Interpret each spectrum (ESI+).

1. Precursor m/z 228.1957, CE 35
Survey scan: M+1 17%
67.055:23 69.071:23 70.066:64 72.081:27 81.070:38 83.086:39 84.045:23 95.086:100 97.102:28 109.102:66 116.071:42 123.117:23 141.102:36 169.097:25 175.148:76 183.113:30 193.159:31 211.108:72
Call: The ion is C13H26NO2+. (p = 0.99). Retention time: 214 s.
Chance of each structure: 1-(heptan-2-ylamino)cyclopentane-1-carboxylic acid, CCCCCC(C)NC1(C(=O)O)CCCC1 as [M+H]+: 0.07 | [(5Z,9Z)-undeca-5,9-dienyl] acetate, CC=CCCC=CCCCCOC(C)=O as [M+NH4]+: 0.06 | other: 0.87
Peaks: m/z 67.055 C5H7+ | m/z 69.071 C5H9+ | m/z 70.066 C4H8N+ | m/z 72.081 C4H10N+ | m/z 81.070 C6H9+ | m/z 83.086 C6H11+ | m/z 84.045 C4H6NO+ | m/z 95.086 C7H11+ | m/z 97.102 C7H13+ | m/z 109.102 C8H13+ | m/z 116.071 C5H10NO2+ | m/z 123.117 C9H15+ | m/z 175.148 C13H19+ (loss of 2 H2O + NH3) | m/z 193.159 C13H21O+ (loss of H2O + NH3)

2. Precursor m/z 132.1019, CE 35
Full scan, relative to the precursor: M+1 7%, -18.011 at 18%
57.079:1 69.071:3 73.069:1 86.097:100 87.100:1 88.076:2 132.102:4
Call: The ion is C6H14NO2+. Likely class: Carboxylic acids and derivatives. (p = 1.00). Retention time: 222 s.
Peaks: m/z 86.097 C5H12N+ (loss of CH2O2) | m/z 132.102 precursor

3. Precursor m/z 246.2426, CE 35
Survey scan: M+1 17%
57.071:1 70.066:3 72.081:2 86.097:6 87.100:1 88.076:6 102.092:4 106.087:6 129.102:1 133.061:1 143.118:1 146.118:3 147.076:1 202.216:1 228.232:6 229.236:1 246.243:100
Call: The ion is C14H32NO2+. (p = 1.00). Retention time: 224 s.
Peaks: m/z 57.071 C4H9+ | m/z 202.216 C12H28NO+ (loss of C2H4O) | m/z 228.232 C14H30NO+ (loss of H2O) | m/z 246.243 precursor

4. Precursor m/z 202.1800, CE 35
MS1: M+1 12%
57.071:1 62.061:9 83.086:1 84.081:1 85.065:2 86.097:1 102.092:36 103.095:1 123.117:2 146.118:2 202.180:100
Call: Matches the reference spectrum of 4-Hydroxy-1-(2-hydroxyethyl)-2,2,6,6-tetramethylpiperidine. Formula C11H23NO2, ion [M+H]+, structure CC1(C)CC(O)CC(C)(C)N1CCO. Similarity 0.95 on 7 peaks. Retention time: 214 s.
Peaks: m/z 62.061 C2H8NO+ | m/z 83.086 C6H11+ | m/z 84.081 C5H10N+ tetrahydropyridinium (piperidine type) | m/z 85.065 C5H9O+ | m/z 102.092 C5H12NO+ | m/z 123.117 C9H15+ (loss of C2H9NO2) | m/z 146.118 C7H16NO2+ (loss of C4H8) | m/z 202.180 precursor

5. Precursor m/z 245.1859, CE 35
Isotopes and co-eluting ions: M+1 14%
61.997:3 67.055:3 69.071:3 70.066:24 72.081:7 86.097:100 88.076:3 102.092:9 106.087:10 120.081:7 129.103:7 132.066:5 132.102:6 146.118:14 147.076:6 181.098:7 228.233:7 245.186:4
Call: Likely formula C12H24N2O3 ([M+H]+, ion C12H25N2O3+). Likely class: Carboxylic acids and derivatives. (p = 0.90). Retention time: 212 s.
Peaks: m/z 70.066 C4H8N+ | m/z 72.081 C4H10N+ | m/z 86.097 C5H12N+ | m/z 102.092 C5H12NO+ | m/z 106.087 C4H12NO2+ | m/z 120.081 C8H10N+ | m/z 129.103 C6H13N2O+ | m/z 132.066 C5H10NO3+ | m/z 132.102 C6H14NO2+ | m/z 146.118 C7H16NO2+ (loss of C5H9NO) | m/z 147.076 C5H11N2O3+ (loss of C7H14) | m/z 245.186 precursor

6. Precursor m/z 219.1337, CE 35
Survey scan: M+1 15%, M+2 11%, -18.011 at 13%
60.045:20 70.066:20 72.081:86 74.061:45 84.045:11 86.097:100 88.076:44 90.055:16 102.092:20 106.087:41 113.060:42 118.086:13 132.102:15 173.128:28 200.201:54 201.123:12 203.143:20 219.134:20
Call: Likely formula C9H18N2O4 ([M+H]+, ion C9H19N2O4+). Likely class: Carboxylic acids and derivatives. (p = 0.97). Retention time: 219 s.
Peaks: m/z 60.045 C2H6NO+ | m/z 70.066 C4H8N+ | m/z 72.081 C4H10N+ | m/z 74.061 C3H8NO+ | m/z 84.045 C4H6NO+ | m/z 86.097 C5H12N+ | m/z 88.076 C4H10NO+ | m/z 90.055 C3H8NO2+ | m/z 102.092 C5H12NO+ | m/z 106.087 C4H12NO2+ | m/z 113.060 C6H9O2+ | m/z 118.086 C5H12NO2+ | m/z 132.102 C6H14NO2+ (loss of C3H5NO2) | m/z 173.128 C8H17N2O2+ (loss of CH2O2) | m/z 201.123 C9H17N2O3+ (loss of H2O) | m/z 219.134 precursor

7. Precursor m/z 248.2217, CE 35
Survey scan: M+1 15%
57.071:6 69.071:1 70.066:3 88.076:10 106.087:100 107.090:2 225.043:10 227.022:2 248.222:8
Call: The ion is C13H30NO3+. Likely class: Organonitrogen compounds. (p = 1.00). Retention time: 216 s.
Peaks: m/z 57.071 C4H9+ | m/z 88.076 C4H10NO+ | m/z 106.087 C4H12NO2+ | m/z 248.222 precursor

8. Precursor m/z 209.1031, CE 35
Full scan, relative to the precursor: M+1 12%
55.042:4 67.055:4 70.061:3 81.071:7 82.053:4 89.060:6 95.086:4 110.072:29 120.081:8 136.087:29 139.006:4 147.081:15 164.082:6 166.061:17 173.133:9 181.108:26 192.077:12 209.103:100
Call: The ion is C9H13N4O2+. Likely class: Carboxylic acids and derivatives. (p = 1.00). Retention time: 214 s.
Peaks: m/z 67.055 C5H7+ | m/z 81.071 C6H9+ | m/z 95.086 C7H11+ | m/z 110.072 C5H8N3+ (loss of C4H5NO2) | m/z 120.081 C8H10N+ (loss of CH3N3O2) | m/z 136.087 C7H10N3+ (loss of C2H3NO2) | m/z 164.082 C8H10N3O+ (loss of CH3NO) | m/z 166.061 C7H8N3O2+ (loss of C2H5N) | m/z 181.108 C8H13N4O+ (loss of CO) | m/z 192.077 C9H10N3O2+ (loss of NH3) | m/z 209.103 precursor

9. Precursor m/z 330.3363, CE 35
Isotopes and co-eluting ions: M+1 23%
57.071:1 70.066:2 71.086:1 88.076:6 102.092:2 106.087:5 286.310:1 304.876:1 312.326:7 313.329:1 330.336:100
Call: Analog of Lauryldiethanolamine (CCCCCCCCCCCCN(CCO)CCO); mass difference +56.0626, +C4H8. Likely C20H43NO2, observed as [M+H]+. Likely change: C4H8 more (longer chain). The link is tentative. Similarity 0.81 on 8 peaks. Retention time: 215 s.
Peaks: m/z 57.071 C4H9+ | m/z 70.066 C4H8N+ | m/z 71.086 C5H11+ | m/z 88.076 C4H10NO+ | m/z 102.092 C5H12NO+ | m/z 106.087 C4H12NO2+ | m/z 286.310 C18H40NO+ (loss of C2H4O) | m/z 312.326 C20H42NO+ (loss of H2O) | m/z 330.336 precursor

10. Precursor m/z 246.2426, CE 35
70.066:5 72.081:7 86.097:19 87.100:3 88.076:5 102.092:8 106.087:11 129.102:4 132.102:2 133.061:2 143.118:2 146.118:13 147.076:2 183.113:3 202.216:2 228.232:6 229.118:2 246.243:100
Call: The ion is C14H32NO2+. (p = 1.00). Retention time: 213 s.
Peaks: m/z 202.216 C12H28NO+ (loss of C2H4O) | m/z 228.232 C14H30NO+ (loss of H2O) | m/z 246.243 precursor

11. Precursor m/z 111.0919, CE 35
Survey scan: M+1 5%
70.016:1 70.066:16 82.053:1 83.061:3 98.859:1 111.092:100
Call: The ion is C6H11N2+. (p = 1.00). Retention time: 220 s.
Peaks: m/z 70.066 C4H8N+ (loss of C2H3N) | m/z 83.061 C4H7N2+ (loss of C2H4) | m/z 111.092 precursor

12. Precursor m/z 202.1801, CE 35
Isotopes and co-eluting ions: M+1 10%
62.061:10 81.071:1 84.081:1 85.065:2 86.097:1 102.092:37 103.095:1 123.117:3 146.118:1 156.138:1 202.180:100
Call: Level 2: 4-Hydroxy-1-(2-hydroxyethyl)-2,2,6,6-tetramethylpiperidine | C11H23NO2 | [M+H]+ | CC1(C)CC(O)CC(C)(C)N1CCO. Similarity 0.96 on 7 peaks. Retention time: 224 s.
Peaks: m/z 62.061 C2H8NO+ | m/z 81.071 C6H9+ | m/z 84.081 C5H10N+ tetrahydropyridinium (piperidine type) | m/z 85.065 C5H9O+ | m/z 102.092 C5H12NO+ | m/z 123.117 C9H15+ (loss of C2H9NO2) | m/z 146.118 C7H16NO2+ (loss of C4H8) | m/z 202.180 precursor

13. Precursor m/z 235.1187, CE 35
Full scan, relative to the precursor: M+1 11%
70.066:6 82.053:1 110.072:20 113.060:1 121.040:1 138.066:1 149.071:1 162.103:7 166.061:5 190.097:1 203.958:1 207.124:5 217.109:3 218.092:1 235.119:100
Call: Neutral formula C11H14N4O2 ([M+H]+); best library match Cyclo(his-pro), SMILES O=C1NC(Cc2cnc[nH]2)C(=O)N2CCCC12. Compound class: Organic acids and derivatives / Carboxylic acids and derivatives. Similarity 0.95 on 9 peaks. Retention time: 219 s.
Peaks: m/z 70.066 C4H8N+ | m/z 110.072 C5H8N3+ | m/z 138.066 C6H8N3O+ (loss of C5H7NO) | m/z 162.103 C9H12N3+ (loss of C2H3NO2) | m/z 166.061 C7H8N3O2+ (loss of C4H7N) | m/z 190.097 C10H12N3O+ (loss of CH3NO) | m/z 207.124 C10H15N4O+ (loss of CO) | m/z 217.109 C11H13N4O+ (loss of H2O) | m/z 235.119 precursor

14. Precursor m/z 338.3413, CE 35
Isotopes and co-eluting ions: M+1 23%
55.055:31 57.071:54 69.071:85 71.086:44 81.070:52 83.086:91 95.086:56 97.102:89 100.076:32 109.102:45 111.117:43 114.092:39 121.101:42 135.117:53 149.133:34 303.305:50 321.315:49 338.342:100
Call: The ion is C22H44NO+. Likely class: Fatty Acyls. May be an in-source fragment. (p = 1.00). Retention time: 224 s.
Peaks: m/z 55.055 C4H7+ | m/z 57.071 C4H9+ | m/z 69.071 C5H9+ | m/z 71.086 C5H11+ | m/z 81.070 C6H9+ | m/z 83.086 C6H11+ | m/z 95.086 C7H11+ | m/z 97.102 C7H13+ | m/z 100.076 C5H10NO+ | m/z 109.102 C8H13+ | m/z 111.117 C8H15+ | m/z 114.092 C6H12NO+ | m/z 121.101 C9H13+ | m/z 135.117 C10H15+ | m/z 149.133 C11H17+ | m/z 303.305 C22H39+ (loss of H2O + NH3) | m/z 321.315 C22H41O+ (loss of NH3) | m/z 338.342 precursor

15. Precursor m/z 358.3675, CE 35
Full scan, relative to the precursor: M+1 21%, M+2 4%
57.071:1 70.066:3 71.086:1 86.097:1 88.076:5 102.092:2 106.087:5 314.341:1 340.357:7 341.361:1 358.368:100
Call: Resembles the [M+H]+ spectrum of Lauryldiethanolamine (CCCCCCCCCCCCN(CCO)CCO, m/z 274.2741); the precursor differs by +C6H12. That gives C22H47NO2 ([M+H]+). Reads as C6H12 more (longer chain). Treat the relationship as a lead only. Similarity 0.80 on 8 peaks. Retention time: 217 s.
Peaks: m/z 57.071 C4H9+ | m/z 70.066 C4H8N+ | m/z 71.086 C5H11+ | m/z 88.076 C4H10NO+ | m/z 102.092 C5H12NO+ | m/z 106.087 C4H12NO2+ | m/z 340.357 C22H46NO+ (loss of H2O) | m/z 358.368 precursor

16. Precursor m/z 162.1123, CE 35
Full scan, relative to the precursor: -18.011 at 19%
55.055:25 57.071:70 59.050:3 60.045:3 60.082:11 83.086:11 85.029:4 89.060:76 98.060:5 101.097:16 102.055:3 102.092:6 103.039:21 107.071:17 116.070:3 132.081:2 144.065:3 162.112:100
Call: The ion is C7H16NO3+. Likely class: Organonitrogen compounds. (p = 1.00). Retention time: 211 s.
Peaks: m/z 55.055 C4H7+ | m/z 57.071 C4H9+ | m/z 59.050 C3H7O+ | m/z 60.045 C2H6NO+ | m/z 60.082 C3H10N+ | m/z 83.086 C6H11+ (loss of CH5NO3) | m/z 85.029 C4H5O2+ (loss of C3H11NO) | m/z 89.060 C4H9O2+ (loss of C3H7NO) | m/z 98.060 C5H8NO+ (loss of C2H8O2) | m/z 101.097 C6H13O+ (loss of CH3NO2) | m/z 102.092 C5H12NO+ (loss of C2H4O2) | m/z 103.039 C4H7O3+ (loss of C3H9N) | m/z 107.071 C4H11O3+ (loss of C3H5N) | m/z 162.112 precursor

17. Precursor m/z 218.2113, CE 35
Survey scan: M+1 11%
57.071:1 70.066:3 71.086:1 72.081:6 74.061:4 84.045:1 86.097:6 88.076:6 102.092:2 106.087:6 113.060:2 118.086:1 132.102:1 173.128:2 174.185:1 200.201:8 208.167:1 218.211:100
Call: Likely formula C12H27NO2 ([M+H]+, ion C12H28NO2+). (p = 0.75). Retention time: 217 s.
Chance of each structure: 2-[2-hydroxyethyl(octyl)amino]ethanol, CCCCCCCCN(CCO)CCO as [M+H]+: 0.11 | Dodecanoic acid, CCCCCCCCCCCC(=O)O as [M+NH4]+: 0.05 | other: 0.84
Peaks: m/z 57.071 C4H9+ | m/z 70.066 C4H8N+ | m/z 71.086 C5H11+ | m/z 72.081 C4H10N+ | m/z 74.061 C3H8NO+ | m/z 86.097 C5H12N+ | m/z 88.076 C4H10NO+ | m/z 102.092 C5H12NO+ | m/z 106.087 C4H12NO2+ | m/z 118.086 C5H12NO2+ | m/z 132.102 C6H14NO2+ (loss of C6H14) | m/z 174.185 C10H24NO+ (loss of C2H4O) | m/z 200.201 C12H26NO+ (loss of H2O) | m/z 218.211 precursor

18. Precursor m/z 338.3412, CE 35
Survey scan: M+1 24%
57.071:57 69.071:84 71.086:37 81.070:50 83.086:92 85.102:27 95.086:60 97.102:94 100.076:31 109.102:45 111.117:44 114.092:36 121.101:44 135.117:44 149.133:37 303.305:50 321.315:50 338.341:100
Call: The ion is C22H44NO+. Likely class: Fatty Acyls. May be an in-source fragment. (p = 1.00). Retention time: 214 s.
Peaks: m/z 57.071 C4H9+ | m/z 69.071 C5H9+ | m/z 71.086 C5H11+ | m/z 81.070 C6H9+ | m/z 83.086 C6H11+ | m/z 85.102 C6H13+ | m/z 95.086 C7H11+ | m/z 97.102 C7H13+ | m/z 100.076 C5H10NO+ | m/z 109.102 C8H13+ | m/z 111.117 C8H15+ | m/z 114.092 C6H12NO+ | m/z 121.101 C9H13+ | m/z 135.117 C10H15+ | m/z 149.133 C11H17+ | m/z 303.305 C22H39+ (loss of H2O + NH3) | m/z 321.315 C22H41O+ (loss of NH3) | m/z 338.341 precursor

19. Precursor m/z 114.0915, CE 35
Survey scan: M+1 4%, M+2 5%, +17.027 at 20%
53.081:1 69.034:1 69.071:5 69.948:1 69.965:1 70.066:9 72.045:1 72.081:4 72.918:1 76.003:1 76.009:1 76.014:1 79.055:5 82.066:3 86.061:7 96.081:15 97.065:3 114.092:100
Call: The ion is C6H12NO+. (p = 1.00). Retention time: 217 s.
Peaks: m/z 69.034 C4H5O+ (loss of C2H7N) | m/z 69.071 C5H9+ (loss of CH3NO) | m/z 70.066 C4H8N+ (loss of C2H4O) | m/z 72.045 C3H6NO+ (loss of C3H6) | m/z 72.081 C4H10N+ (loss of C2H2O) | m/z 79.055 C6H7+ (loss of H2O + NH3) | m/z 82.066 C5H8N+ (loss of CH4O) | m/z 86.061 C4H8NO+ (loss of C2H4) | m/z 96.081 C6H10N+ (loss of H2O) | m/z 97.065 C6H9O+ (loss of NH3) | m/z 114.092 precursor

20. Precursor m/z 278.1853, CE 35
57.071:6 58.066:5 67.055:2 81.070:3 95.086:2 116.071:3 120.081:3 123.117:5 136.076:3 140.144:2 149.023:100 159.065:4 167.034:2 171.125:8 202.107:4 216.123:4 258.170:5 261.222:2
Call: No annotation. Retention time: 214 s.

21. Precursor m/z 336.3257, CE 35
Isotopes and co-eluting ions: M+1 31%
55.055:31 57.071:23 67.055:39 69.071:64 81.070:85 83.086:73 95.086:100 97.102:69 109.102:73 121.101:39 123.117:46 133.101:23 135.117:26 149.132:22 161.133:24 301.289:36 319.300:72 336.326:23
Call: Likely formula C22H41NO ([M+H]+, ion C22H42NO+). (p = 0.93). Retention time: 219 s.
Peaks: m/z 55.055 C4H7+ | m/z 57.071 C4H9+ | m/z 67.055 C5H7+ | m/z 69.071 C5H9+ | m/z 81.070 C6H9+ | m/z 83.086 C6H11+ | m/z 95.086 C7H11+ | m/z 97.102 C7H13+ | m/z 109.102 C8H13+ | m/z 121.101 C9H13+ | m/z 123.117 C9H15+ | m/z 133.101 C10H13+ | m/z 135.117 C10H15+ | m/z 149.132 C11H17+ | m/z 161.133 C12H17+ | m/z 301.289 C22H37+ (loss of H2O + NH3) | m/z 319.300 C22H39O+ (loss of NH3) | m/z 336.326 precursor

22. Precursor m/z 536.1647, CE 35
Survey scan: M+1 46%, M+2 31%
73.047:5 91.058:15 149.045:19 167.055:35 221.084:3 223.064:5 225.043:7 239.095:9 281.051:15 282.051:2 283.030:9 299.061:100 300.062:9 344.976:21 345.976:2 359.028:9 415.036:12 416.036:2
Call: Unassigned. Retention time: 220 s.

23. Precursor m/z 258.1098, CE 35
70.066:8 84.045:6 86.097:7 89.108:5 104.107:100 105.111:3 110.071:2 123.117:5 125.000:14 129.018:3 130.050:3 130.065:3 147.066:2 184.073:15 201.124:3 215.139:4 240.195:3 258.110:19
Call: The ion is C8H21NO6P+. Likely class: Glycerophospholipids. (p = 1.00). Retention time: 211 s.
Peaks: m/z 70.066 C4H8N+ | m/z 84.045 C4H6NO+ | m/z 86.097 C5H12N+ | m/z 104.107 C5H14NO+ | m/z 125.000 C2H6O4P+ | m/z 184.073 C5H15NO4P+ (loss of C3H6O2) | m/z 258.110 precursor

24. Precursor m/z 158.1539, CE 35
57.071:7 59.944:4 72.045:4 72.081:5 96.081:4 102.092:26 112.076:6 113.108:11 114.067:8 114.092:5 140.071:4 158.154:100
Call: The ion is C9H20NO+. (p = 0.90). Retention time: 218 s.
Chance of each structure for C9H19NO [M+H]+: N,N-dibutylformamide, CCCCN(C=O)CCCC: 0.29 | other: 0.71
Peaks: m/z 57.071 C4H9+ | m/z 72.045 C3H6NO+ (loss of C6H14) | m/z 72.081 C4H10N+ (loss of C5H10O) | m/z 96.081 C6H10N+ (loss of C3H10O) | m/z 102.092 C5H12NO+ (loss of C4H8) | m/z 114.092 C6H12NO+ (loss of C3H8) | m/z 158.154 precursor

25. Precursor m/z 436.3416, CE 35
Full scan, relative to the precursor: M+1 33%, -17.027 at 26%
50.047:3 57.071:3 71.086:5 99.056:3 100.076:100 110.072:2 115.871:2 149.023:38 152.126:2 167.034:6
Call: The ion is C26H46NO4+. (p = 0.94). Retention time: 215 s.
Peaks: m/z 71.086 C5H11+ | m/z 149.023 C8H5O3+ | m/z 167.034 C8H7O4+

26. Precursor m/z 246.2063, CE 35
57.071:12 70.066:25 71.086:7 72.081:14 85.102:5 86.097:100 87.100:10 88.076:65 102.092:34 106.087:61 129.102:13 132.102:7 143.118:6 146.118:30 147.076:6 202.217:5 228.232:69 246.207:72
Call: The ion is C13H28NO3+. (p = 0.97). Retention time: 224 s.
Peaks: m/z 57.071 C4H9+ | m/z 71.086 C5H11+ | m/z 85.102 C6H13+ | m/z 202.217 C12H28NO+ (loss of CO2) | m/z 246.207 precursor

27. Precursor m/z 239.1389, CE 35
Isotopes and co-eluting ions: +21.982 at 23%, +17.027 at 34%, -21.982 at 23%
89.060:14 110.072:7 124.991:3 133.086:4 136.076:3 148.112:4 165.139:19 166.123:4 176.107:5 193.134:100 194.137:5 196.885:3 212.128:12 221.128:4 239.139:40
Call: The ion is C12H19N2O3+. Likely class: Carboxylic acids and derivatives. (p = 0.98). Retention time: 221 s.
Chance of each structure for C12H18N2O3 [M+H]+: O=C(O)C1C2CNCC(C2)C2CCCC(=O)N21: 0.04 | 2-amino-6-(2-formyl-5-methylpyrrol-1-yl)hexanoic acid, Cc1ccc(C=O)n1CCCCC(N)C(=O)O (in silico): 0.04 | O=C(O)C1CC2(CN1)CC1(CCCC1)NC2=O: 0.03 | other: 0.89
Peaks: m/z 148.112 C10H14N+ (loss of C2H5NO3) | m/z 165.139 C10H17N2+ (loss of C2H2O3) | m/z 166.123 C10H16NO+ (loss of C2H3NO2) | m/z 176.107 C11H14NO+ (loss of CH5NO2) | m/z 193.134 C11H17N2O+ (loss of CH2O2) | m/z 212.128 C11H18NO3+ (loss of HCN) | m/z 239.139 precursor

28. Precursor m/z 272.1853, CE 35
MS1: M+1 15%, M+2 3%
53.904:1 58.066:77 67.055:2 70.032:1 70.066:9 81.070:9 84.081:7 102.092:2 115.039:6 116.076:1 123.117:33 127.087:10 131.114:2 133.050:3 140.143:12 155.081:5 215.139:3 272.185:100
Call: Likely formula C14H25NO4 ([M+H]+, ion C14H26NO4+). (p = 0.97). Retention time: 216 s.
Chance of each structure for C14H25NO4 [M+H]+: CC1(C)CC(OC(=O)CCCC(=O)O)CC(C)(C)N1: 0.41 | COC(=O)CCC(=O)OC1CC(C)(C)NC(C)(C)C1: 0.22 | CC(CC(=O)OC1CC(C)(C)NC(C)(C)C1)C(=O)O: 0.06 | other: 0.31
Peaks: m/z 58.066 C3H8N+ | m/z 70.066 C4H8N+ | m/z 81.070 C6H9+ | m/z 84.081 C5H10N+ | m/z 115.039 C5H7O3+ | m/z 123.117 C9H15+ | m/z 140.143 C9H18N+ | m/z 272.185 precursor

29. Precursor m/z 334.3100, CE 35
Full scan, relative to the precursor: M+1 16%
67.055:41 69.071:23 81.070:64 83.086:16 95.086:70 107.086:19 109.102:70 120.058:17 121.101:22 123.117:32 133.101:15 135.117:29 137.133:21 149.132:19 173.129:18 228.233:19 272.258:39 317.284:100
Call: The ion is C22H40NO+. (p = 1.00). Retention time: 217 s.
Peaks: m/z 67.055 C5H7+ | m/z 69.071 C5H9+ | m/z 81.070 C6H9+ | m/z 83.086 C6H11+ | m/z 95.086 C7H11+ | m/z 107.086 C8H11+ | m/z 109.102 C8H13+ | m/z 120.058 C8H8O+• | m/z 121.101 C9H13+ | m/z 123.117 C9H15+ | m/z 133.101 C10H13+ | m/z 135.117 C10H15+ | m/z 137.133 C10H17+ | m/z 149.132 C11H17+ | m/z 228.233 C14H30NO+ | m/z 317.284 C22H37O+ (loss of NH3)

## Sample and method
Sample origin: Bacteroides fragilis
MS platform: Thermo Q-Exactive HF
Study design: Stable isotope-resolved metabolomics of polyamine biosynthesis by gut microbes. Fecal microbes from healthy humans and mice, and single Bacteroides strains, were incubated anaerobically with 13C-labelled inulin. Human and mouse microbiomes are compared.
Run details: method: HILIC-HRMS; treatment: 13C-labelled inulin tracer; strain: ATCC 25285; time: 24 h; material: microbial cells
Dataset: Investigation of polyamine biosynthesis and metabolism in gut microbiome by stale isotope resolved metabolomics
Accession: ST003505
